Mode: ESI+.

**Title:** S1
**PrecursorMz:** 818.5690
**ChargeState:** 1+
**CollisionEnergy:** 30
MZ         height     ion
86.0963    3
124.9999   2
184.0733   100        C5H15NO4P+
818.5710   1          precursor
END
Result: Likely formula C47H80NO8P ([M+H]+, ion C47H81NO8P+). Class: Glycerophospholipids. RT = 8.9 min

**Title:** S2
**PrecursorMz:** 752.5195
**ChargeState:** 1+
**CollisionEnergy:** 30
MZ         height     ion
86.0966    17         C5H12N+
102.0918   9          C5H12NO+
109.0696   9
146.9814   100        C2H5NaO4P+
370.8637   11
547.4751   29         C38H61NO+•
569.4525   93
693.4498   44
752.5206   37         precursor
END
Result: Likely formula C40H76NO8P ([M+Na]+, ion C40H76NNaO8P+). Class: Glycerophospholipids. RT = 9.0 min

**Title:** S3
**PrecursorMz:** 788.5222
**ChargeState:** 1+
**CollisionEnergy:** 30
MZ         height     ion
91.0545    25         C7H7+
93.0698    23         C7H9+
95.0854    20         C7H11+
107.0859   14         C8H11+
109.1009   12         C8H13+
119.0856   12         C9H11+
121.1017   17         C9H13+
131.0850   12         C10H11+
133.1018   17         C10H13+
145.1018   11         C11H13+
184.0739   37         C5H15NO4P+
214.1990   8
363.2913   34         C26H37N+•
420.7067   9
647.5035   100        C43H67O4+
648.5067   9
END
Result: The ion is C45H75NO8P+. Class: Glycerophospholipids. RT = 9.0 min

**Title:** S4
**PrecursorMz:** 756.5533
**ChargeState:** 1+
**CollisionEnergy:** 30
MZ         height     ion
86.0963    3
124.9996   1
184.0733   100        C5H15NO4P+
185.0764   1
756.5538   1          precursor
END
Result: Likely formula C42H78NO8P ([M+H]+, ion C42H79NO8P+). Class: Glycerophospholipids. RT = 9.2 min

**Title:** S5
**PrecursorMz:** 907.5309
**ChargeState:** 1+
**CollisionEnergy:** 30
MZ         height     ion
95.0856    3
131.0860   2
203.0511   2
237.2647   2
265.0081   5          C6H11NaO8P+
270.1247   2
283.0189   100        C6H13NaO9P+
322.1229   2
341.3057   7
443.2546   2
625.5186   10         C41H69O4+
647.4991   17
699.4278   2
907.5278   5          precursor
END
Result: Likely formula C47H81O13P ([M+Na]+, ion C47H81NaO13P+). Class: Glycerophospholipids. RT = 9.2 min

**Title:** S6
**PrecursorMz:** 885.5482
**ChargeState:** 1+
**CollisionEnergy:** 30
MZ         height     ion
93.0699    8          C7H9+
95.0854    23         C7H11+
97.1013    10         C7H13+
109.1015   11         C8H13+
117.0695   7          C9H9+
119.0856   12         C9H11+
121.1013   9          C9H13+
123.1166   6          C9H15+
131.0860   11         C10H11+
133.1011   5          C10H13+
145.1011   10         C11H13+
155.0100   6          C3H8O5P+
159.1172   11         C12H15+
184.0734   6
201.1642   11         C15H21+
267.2125   12
267.2662   6
285.2226   5
341.2518   7
341.3043   100        C21H41O3+
625.5173   69
626.5231   8
END
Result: Likely formula C47H81O13P ([M+H]+, ion C47H82O13P+). RT = 9.2 min

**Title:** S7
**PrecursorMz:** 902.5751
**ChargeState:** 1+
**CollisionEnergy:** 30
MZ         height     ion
95.0854    10         C7H11+
97.1011    4          C7H13+
105.0696   5          C8H9+
107.0852   4          C8H11+
109.1009   7          C8H13+
117.0696   5          C9H9+
119.0853   6          C9H11+
121.1006   4          C9H13+
123.1169   3
129.0698   3
131.0855   8          C10H11+
133.1007   4
145.1013   5          C11H13+
159.1166   4          C12H15+
173.1328   3
201.1638   5          C15H21+
267.2684   3
341.3049   61         C21H41O3+
342.3078   3
395.3151   4
625.5189   100        C41H69O4+
626.5220   9
END
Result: Lipid: PI 38:5 (C47H81O13P, [M+NH4]+). RT = 9.2 min

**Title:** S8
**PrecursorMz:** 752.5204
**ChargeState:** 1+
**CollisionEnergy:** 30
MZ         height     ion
86.0907    4
86.0963    21         C5H12N+
146.9816   100        C2H5NaO4P+
453.2365   5          C22H39NaO6P+
498.4328   4
547.4720   39         C35H63O4+
569.4540   67
570.4609   5          C31H66NNaO4P+
693.4429   30
752.5145   25         precursor
END
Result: Likely formula C40H76NO8P ([M+Na]+, ion C40H76NNaO8P+). Class: Glycerophospholipids. RT = 9.3 min

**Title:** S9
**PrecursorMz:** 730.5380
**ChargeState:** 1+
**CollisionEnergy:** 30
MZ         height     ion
86.0963    3
124.9997   1
184.0734   100        C5H15NO4P+
185.0765   1
730.5378   2          precursor
END
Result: The ion is C40H77NO8P+. Class: Glycerophospholipids. RT = 9.3 min

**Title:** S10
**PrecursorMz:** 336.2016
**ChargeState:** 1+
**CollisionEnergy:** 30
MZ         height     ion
95.0859    47         C7H11+
97.0644    79         C6H9O+
101.0592   41         C5H9O2+
115.0755   55         C6H11O2+
123.0803   100        C8H11O+
137.8346   49
END
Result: The ion is C15H30NO7+. Another ion of the same compound would help confirm this. RT = 9.4 min

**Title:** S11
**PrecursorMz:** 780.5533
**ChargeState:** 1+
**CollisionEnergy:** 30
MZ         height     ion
86.0963    3
124.9996   2
184.0734   100        C5H15NO4P+
780.5536   1          precursor
END
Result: Likely formula C44H78NO8P ([M+H]+, ion C44H79NO8P+). Class: Glycerophospholipids. RT = 9.5 min

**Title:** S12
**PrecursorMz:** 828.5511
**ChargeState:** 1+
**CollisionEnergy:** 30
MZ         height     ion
93.0701    1
95.0858    2
131.0866   1
146.9817   52         C2H5NaO4P+
184.0737   3
265.2534   1
339.2895   5          C21H39O3+
467.2538   2
487.2202   3
623.5038   11         C41H67O4+
645.4854   100
646.4891   10
769.4777   28         C43H71NaO8P+ (C3H9N lost)
770.4785   3
828.5507   15         precursor
END
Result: Likely formula C46H80NO8P ([M+Na]+, ion C46H80NNaO8P+). Class: Glycerophospholipids. RT = 9.5 min

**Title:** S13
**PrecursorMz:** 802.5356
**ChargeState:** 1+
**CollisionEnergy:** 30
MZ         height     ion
86.0964    18         C5H12N+
146.9817   57         C2H5NaO4P+
184.0732   13
313.2747   6
465.5303   2
487.2242   5
597.4886   11         C39H65O4+
619.3380   3
619.3756   2
619.4695   100
620.4733   10
743.4629   27         C41H69NaO8P+ (C3H9N lost)
744.4589   3
802.5363   14         precursor
END
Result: Likely formula C44H78NO8P ([M+Na]+, ion C44H78NNaO8P+). Class: Glycerophospholipids. RT = 9.5 min

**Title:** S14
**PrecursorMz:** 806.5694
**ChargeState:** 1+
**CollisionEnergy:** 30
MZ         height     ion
86.0963    3
124.9996   2
184.0734   100        C5H15NO4P+
806.5689   1          precursor
END
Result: Lipid PC 38:6 (C46H80NO8P, [M+H]+); chains and positions are not fixed. RT = 9.5 min

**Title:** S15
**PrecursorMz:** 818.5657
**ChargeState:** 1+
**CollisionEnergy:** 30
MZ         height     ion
86.0963    7          C5H12N+
125.0004   3
146.9820   5
184.0522   5
184.0732   100        C5H15NO4P+
185.0766   10
219.8555   2
400.0646   2
504.3441   4
524.3129   6          C28H47NO6P+
525.3129   3
645.4858   7          C36H70O7P+
646.4911   8
END
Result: Likely formula C47H80NO8P ([M+H]+, ion C47H81NO8P+). Class: Glycerophospholipids. RT = 9.5 min

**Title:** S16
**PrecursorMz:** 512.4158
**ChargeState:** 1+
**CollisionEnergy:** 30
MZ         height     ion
89.0598    100        C4H9O2+
133.0860   74         C6H13O3+
368.3525   66         C23H46NO2+
459.9868   36
END
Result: The ion is C26H58NO8+. Class: Organooxygen compounds. RT = 9.5 min

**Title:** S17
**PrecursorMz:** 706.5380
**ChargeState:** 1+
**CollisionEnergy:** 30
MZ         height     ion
86.0961    2
184.0732   100        C5H15NO4P+
185.0771   2
706.5403   2          precursor
END
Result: Likely formula C38H76NO8P ([M+H]+, ion C38H77NO8P+). Class: Glycerophospholipids. RT = 9.7 min

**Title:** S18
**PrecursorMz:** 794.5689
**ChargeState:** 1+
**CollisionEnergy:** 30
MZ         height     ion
86.0963    3
124.9996   2
184.0734   100        C5H15NO4P+
185.0765   1
794.5696   1          precursor
END
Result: Likely formula C45H80NO8P ([M+H]+, ion C45H81NO8P+). Class: Glycerophospholipids. RT = 9.8 min

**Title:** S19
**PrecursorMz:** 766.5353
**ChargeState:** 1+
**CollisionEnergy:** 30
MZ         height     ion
86.0967    19         C5H12N+
105.8761   11
146.9818   100        C2H5NaO4P+
561.4903   22         C39H63NO+•
583.4726   76         C38H63O4+
625.5252   13
707.4641   29
766.5439   27
END
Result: Likely formula C41H78NO8P ([M+Na]+, ion C41H78NNaO8P+). Class: Glycerophospholipids. RT = 9.8 min

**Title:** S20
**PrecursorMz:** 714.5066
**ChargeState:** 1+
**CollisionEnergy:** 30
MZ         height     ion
81.0700    8          C6H9+
95.0855    12         C7H11+
109.1013   9          C8H13+
114.1425   8
121.1014   7          C9H13+
128.0062   9
197.7829   7
345.1667   7          C13H30O8P+
573.4879   100        C37H65O4+
END
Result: phosphatidylethanolamine; PE 34:3; C39H72NO8P; [M+H]+. RT = 9.8 min

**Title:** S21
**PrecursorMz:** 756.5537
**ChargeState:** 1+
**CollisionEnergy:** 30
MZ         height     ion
86.0963    3
124.9998   1
184.0733   100        C5H15NO4P+
185.0767   1
END
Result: Likely formula C42H78NO8P ([M+H]+, ion C42H79NO8P+). Class: Glycerophospholipids. RT = 10.0 min

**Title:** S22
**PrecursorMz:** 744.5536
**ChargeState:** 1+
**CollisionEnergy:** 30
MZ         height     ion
86.0963    3
124.9996   1
184.0734   100        C5H15NO4P+
185.0764   1
744.5534   1          precursor
END
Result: Likely formula C41H78NO8P ([M+H]+, ion C41H79NO8P+). Class: Glycerophospholipids. RT = 10.0 min

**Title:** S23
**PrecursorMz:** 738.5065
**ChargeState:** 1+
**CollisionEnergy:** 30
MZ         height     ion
79.0541    6          C6H7+
81.0698    10         C6H9+
83.0854    6          C6H11+
85.1011    6          C6H13+
91.0540    9          C7H7+
93.0697    8          C7H9+
95.0853    16         C7H11+
105.0697   7          C8H9+
107.0852   6          C8H11+
109.1009   10         C8H13+
117.0696   7          C9H9+
119.0853   8          C9H11+
121.1011   5          C9H13+
131.0853   11         C10H11+
133.1008   5          C10H13+
145.1009   7          C11H13+
201.1637   6          C15H21+
239.2365   7          C16H31O+
313.2735   72         C19H37O3+
328.2637   6          C22H34NO+
597.4875   100        C39H65O4+
598.4905   12
END
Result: Lipid: PE 36:5 (C41H72NO8P, [M+H]+). RT = 10.1 min

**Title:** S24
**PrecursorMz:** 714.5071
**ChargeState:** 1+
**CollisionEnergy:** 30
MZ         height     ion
81.0699    6          C6H9+
91.0548    6          C7H7+
95.0856    10         C7H11+
573.4886   100        C37H65O4+
574.4947   8
704.5418   6
END
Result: Fragments are those of a phosphatidylethanolamine. Mass fits PE 34:3, C39H72NO8P, as [M+H]+. RT = 10.2 min

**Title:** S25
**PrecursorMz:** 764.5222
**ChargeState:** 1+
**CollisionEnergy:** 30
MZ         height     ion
81.0698    14         C6H9+
83.0854    8          C6H11+
91.0541    9          C7H7+
93.0697    10         C7H9+
95.0853    19         C7H11+
97.1010    9          C7H13+
105.0695   7          C8H9+
107.0854   7          C8H11+
109.1009   11         C8H13+
117.0696   8          C9H9+
119.0855   9          C9H11+
121.1009   9          C9H13+
131.0852   11         C10H11+
133.1012   5          C10H13+
135.1167   10         C10H15+
145.1012   7          C11H13+
201.1636   7          C15H21+
265.2522   10         C18H33O+
328.2645   8
339.2892   70         C21H39O3+
623.5033   100        C41H67O4+
624.5084   9
END
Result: Fragments are those of a phosphatidylethanolamine. Mass fits PE 38:6, C43H74NO8P, as [M+H]+. Only the total of carbons and double bonds is known. RT = 10.2 min

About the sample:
Sample origin: Caenorhabditis elegans
MS platform: Thermo Orbitrap ID-X Tribrid
This injection: time: day 1 adult; medium: NGM plates with OP50, 51 mM NaCl; genotype: osm-8(dr170) mutant; method: positive mode lipidomics, C18; material: whole worms (day 1 adults); chromatography: Reversed phase; Thermo Accucore Vanquish C18+ UHPLC (100 x 2.1mm, 1.5um)
Data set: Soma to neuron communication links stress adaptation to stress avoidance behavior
